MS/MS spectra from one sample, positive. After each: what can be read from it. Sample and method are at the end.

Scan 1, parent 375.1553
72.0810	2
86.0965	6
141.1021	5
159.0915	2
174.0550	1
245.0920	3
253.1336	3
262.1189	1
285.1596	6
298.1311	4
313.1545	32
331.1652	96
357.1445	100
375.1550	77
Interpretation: Main product ions: 357.1445 C19H21N2O5+, 331.1652 C18H23N2O4+, 313.1545 C18H21N2O3+. Likely formula C19H22N2O6 ([M+H]+, ion C19H23N2O6+). Confidence 0.82. Retention time: 2.5 min.

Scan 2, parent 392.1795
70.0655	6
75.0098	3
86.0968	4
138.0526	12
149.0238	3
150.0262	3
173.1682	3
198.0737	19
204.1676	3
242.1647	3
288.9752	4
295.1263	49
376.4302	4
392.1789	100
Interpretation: Assigned ions: 295.1263 C12H20N2NaO5+, 198.0737 C7H13NNaO4+. Likely formula C17H27N3O6 ([M+Na]+, ion C17H27N3NaO6+). Confidence 0.97. Retention time: 1.8 min.

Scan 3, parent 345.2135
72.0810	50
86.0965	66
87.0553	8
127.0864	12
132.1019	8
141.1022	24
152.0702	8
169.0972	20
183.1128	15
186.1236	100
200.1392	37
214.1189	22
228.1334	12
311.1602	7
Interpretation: Likely formula C15H28N4O5 ([M+H]+, ion C15H29N4O5+). Confidence 0.98. Retention time: 2.1 min.
Candidates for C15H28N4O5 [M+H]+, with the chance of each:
- 0.11 Asn-Val-Ile, CCC(C)C(NC(=O)C(NC(=O)C(N)CC(N)=O)C(C)C)C(=O)O
- 0.05 Asn-Val-Leu, CC(C)CC(NC(=O)C(NC(=O)C(N)CC(N)=O)C(C)C)C(=O)O
- 0.84 something else

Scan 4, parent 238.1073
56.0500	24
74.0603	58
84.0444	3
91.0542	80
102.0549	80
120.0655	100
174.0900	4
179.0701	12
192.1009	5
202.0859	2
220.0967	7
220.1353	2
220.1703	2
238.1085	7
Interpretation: [M+H]+ of C12H15NO4; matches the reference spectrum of CC(O)C(NC(=O)Cc1ccccc1)C(=O)O. Retention time: 2.4 min.

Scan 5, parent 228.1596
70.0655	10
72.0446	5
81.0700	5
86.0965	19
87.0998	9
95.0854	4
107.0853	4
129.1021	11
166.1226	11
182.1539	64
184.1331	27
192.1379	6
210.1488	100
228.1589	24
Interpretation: Composition C12H22NO3+; not identified further. Confidence 0.98. Retention time: 2.4 min.

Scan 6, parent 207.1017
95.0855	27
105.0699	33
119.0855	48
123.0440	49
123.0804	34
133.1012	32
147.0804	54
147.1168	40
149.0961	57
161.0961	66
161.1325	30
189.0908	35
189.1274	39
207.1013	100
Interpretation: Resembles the [M+H]+ spectrum of Eremofortin B (CC(C)=C1CC2(C)C(=CC1=O)C1OC1C(O)C2C, m/z 249.1485); the precursor differs by -C3H6. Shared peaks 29, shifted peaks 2. So [M+H]+ of C12H14O3. The scaffold is a hypothesis. Retention time: 2.4 min.

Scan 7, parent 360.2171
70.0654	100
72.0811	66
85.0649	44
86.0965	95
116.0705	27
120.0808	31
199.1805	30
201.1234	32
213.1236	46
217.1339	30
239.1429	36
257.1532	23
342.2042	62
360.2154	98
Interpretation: Tentative composition C21H30NO4+. Confidence 0.80. Retention time: 2.6 min.

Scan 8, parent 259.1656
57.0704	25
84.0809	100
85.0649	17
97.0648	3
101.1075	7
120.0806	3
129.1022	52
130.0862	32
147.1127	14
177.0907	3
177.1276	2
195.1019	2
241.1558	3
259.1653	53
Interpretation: Fragment formulas: 129.1022 C6H13N2O+, 84.0809 C5H10N+. Level 3: related to the [M+H]+ ion of a known compound, CCCC=CC(=O)NC(CCCCN)C(=O)O, with +O (+15.9949 Da). 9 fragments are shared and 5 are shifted. So [M+H]+ of C12H22N2O4. Reads as an extra oxygen (hydroxylated or oxidized form). The link is tentative. Retention time: 2.1 min.

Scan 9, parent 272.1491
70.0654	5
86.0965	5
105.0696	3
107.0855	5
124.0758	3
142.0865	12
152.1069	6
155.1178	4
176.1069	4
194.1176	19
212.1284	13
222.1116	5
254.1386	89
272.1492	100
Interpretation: Likely formula C13H21NO5 ([M+H]+, ion C13H22NO5+). Confidence 0.87. Retention time: 2.1 min.

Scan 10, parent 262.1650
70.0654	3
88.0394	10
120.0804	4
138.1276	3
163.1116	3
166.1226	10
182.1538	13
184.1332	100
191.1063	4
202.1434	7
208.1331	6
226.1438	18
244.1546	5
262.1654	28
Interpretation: Composition C12H24NO5+; not identified further. Confidence 1.00. Retention time: 2.2 min.

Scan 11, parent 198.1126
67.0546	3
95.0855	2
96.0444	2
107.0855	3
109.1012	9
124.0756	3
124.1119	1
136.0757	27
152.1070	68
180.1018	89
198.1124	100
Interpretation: Likely formula C10H15NO3 ([M+H]+, ion C10H16NO3+). Confidence 0.84. Retention time: 2.5 min.

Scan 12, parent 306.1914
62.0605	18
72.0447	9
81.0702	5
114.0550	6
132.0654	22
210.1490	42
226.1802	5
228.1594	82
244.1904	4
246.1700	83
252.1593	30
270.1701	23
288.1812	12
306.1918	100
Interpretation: Peaks explained: 270.1701 C14H24NO4+, 252.1593 C14H22NO3+, 246.1700 C12H24NO4+, 228.1594 C12H22NO3+, 210.1490 C12H20NO2+, 132.0654 C5H10NO3+. Likely formula C14H27NO6 ([M+H]+, ion C14H28NO6+). Confidence 0.98. Retention time: 2.3 min.

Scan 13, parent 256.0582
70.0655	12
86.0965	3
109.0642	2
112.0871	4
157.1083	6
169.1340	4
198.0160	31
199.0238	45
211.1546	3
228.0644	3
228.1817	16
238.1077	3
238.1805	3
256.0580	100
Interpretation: Composition C12H11NNaO4+; not identified further. Another ion of the same compound would help confirm this. Confidence 0.96. Retention time: 2.2 min.

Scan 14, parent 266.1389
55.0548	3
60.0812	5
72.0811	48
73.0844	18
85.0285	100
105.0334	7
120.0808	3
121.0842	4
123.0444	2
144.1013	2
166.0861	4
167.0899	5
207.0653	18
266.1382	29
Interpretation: Composition C14H20NO4+; not identified further. Confidence 1.00. Retention time: 2.0 min.

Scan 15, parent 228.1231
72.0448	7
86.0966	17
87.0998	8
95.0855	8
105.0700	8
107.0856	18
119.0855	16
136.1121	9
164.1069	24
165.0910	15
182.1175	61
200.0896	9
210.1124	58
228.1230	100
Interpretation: Likely formula C11H17NO4 ([M+H]+, ion C11H18NO4+). Confidence 0.78. Retention time: 2.5 min.

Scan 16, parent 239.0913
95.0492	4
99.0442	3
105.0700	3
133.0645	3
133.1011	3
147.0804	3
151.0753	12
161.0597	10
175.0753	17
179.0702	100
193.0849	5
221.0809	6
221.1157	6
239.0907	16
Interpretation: Likely formula C12H14O5 ([M+H]+, ion C12H15O5+). Confidence 0.74. Retention time: 2.2 min.

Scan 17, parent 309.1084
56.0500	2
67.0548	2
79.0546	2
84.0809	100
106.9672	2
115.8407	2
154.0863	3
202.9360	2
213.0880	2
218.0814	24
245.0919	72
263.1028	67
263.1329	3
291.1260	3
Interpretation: Tentative composition C14H17N2O6+. Confidence 0.51. Retention time: 1.9 min.
Candidates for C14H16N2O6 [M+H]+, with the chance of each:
- 0.47 Indicaxanthin, O=C([O-])C1=CC(=CC=[N+]2CCCC2C(=O)O)CC(C(=O)O)N1
- 0.53 something else

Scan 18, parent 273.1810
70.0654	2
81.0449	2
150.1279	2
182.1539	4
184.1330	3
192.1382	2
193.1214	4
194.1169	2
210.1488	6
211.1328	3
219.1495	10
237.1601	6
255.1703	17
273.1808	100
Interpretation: Likely formula C13H24N2O4 ([M+H]+, ion C13H25N2O4+). Confidence 0.88. Retention time: 2.5 min.

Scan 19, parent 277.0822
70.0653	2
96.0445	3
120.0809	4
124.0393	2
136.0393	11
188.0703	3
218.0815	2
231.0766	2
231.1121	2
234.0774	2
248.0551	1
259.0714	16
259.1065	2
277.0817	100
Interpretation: Peaks explained: 259.0714 C13H11N2O4+, 136.0393 C7H6NO2+, 120.0809 C8H10N+, 96.0445 C5H6NO+. Composition C13H13N2O5+; not identified further. Confidence 0.96. Retention time: 2.2 min.

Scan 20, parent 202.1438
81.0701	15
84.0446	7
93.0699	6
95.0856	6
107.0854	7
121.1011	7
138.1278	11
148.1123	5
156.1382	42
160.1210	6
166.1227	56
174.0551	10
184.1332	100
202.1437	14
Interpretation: Fragments: 184.1332 C10H18NO2+, 166.1227 C10H16NO+, 156.1382 C9H18NO+, 138.1278 C9H16N+, 84.0446 C4H6NO+, 81.0701 C6H9+. Likely formula C10H19NO3 ([M+H]+, ion C10H20NO3+). Confidence 0.80. Retention time: 1.8 min.
Candidates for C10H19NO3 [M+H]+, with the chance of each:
- 0.10 10-amino-9-oxodecanoic acid, NCC(=O)CCCCCCCC(=O)O
- 0.90 something else

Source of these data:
Source given for the study: environmental samples
MS platform: Q Exactive
This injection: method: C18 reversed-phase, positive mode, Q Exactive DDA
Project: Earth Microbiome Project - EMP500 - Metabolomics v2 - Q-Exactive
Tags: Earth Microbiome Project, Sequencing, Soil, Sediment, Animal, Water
